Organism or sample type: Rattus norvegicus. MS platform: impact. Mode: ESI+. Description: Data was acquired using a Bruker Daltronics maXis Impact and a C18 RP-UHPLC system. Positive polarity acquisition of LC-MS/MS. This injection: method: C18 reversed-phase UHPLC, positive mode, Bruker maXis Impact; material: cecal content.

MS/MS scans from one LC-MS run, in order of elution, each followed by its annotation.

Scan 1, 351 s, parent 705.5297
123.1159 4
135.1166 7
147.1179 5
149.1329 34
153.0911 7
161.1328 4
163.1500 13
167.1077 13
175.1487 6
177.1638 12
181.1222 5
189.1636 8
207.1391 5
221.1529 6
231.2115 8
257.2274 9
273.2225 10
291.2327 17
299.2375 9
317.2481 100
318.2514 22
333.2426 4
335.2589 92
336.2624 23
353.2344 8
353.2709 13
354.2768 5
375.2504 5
Ion formula C42H73O8+; adduct and structure open. Confidence 0.95.

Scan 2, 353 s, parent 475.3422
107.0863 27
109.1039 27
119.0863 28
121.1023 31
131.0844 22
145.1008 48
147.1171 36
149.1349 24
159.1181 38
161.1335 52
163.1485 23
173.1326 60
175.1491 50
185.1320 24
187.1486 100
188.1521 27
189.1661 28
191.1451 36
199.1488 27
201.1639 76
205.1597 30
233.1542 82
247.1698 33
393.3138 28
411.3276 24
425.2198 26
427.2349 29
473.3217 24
C29H47O5+; most likely C29H46O5 as [M+H]+. No structure assigned. Likely class: Prenol lipids. Confidence 0.90.

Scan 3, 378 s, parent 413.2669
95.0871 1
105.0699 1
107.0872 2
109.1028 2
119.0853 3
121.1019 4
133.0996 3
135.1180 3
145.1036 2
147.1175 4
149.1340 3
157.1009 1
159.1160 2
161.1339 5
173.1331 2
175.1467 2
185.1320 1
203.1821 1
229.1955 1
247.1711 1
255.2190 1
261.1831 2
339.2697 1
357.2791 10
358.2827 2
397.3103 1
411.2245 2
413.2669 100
Ion formula C24H38NaO4+; adduct and structure open. Likely class: Steroids and steroid derivatives. Confidence 0.97.

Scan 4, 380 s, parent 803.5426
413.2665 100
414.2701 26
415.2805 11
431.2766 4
Ion formula C48H76NaO8+; adduct and structure open. Likely class: Steroids and steroid derivatives. Confidence 1.00.

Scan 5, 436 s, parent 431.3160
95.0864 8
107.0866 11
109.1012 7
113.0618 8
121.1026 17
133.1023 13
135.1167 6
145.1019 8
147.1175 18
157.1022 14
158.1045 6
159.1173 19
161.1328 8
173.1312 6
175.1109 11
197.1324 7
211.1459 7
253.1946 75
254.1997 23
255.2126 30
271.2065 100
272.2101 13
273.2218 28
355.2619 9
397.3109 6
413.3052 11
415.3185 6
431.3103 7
Ion formula C27H43O4+; adduct and structure open. Likely class: Steroids and steroid derivatives. Confidence 1.00.

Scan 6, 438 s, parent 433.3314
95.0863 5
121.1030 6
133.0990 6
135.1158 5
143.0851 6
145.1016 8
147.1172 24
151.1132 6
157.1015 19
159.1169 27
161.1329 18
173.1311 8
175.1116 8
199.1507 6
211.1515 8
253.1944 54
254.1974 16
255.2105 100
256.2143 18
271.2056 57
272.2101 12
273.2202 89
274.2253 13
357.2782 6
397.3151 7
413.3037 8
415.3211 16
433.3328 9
C27H45O4+; most likely C27H44O4 as [M+H]+. No structure assigned. Confidence 0.93.

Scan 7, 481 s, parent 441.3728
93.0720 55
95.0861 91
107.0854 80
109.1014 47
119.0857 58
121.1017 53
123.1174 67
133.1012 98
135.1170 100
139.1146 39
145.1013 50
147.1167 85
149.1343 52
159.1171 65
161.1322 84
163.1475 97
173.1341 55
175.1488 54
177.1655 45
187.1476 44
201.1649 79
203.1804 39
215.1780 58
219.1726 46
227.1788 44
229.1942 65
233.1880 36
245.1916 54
Ion formula C30H49O2+; adduct and structure open. Likely class: Prenol lipids. Confidence 1.00.
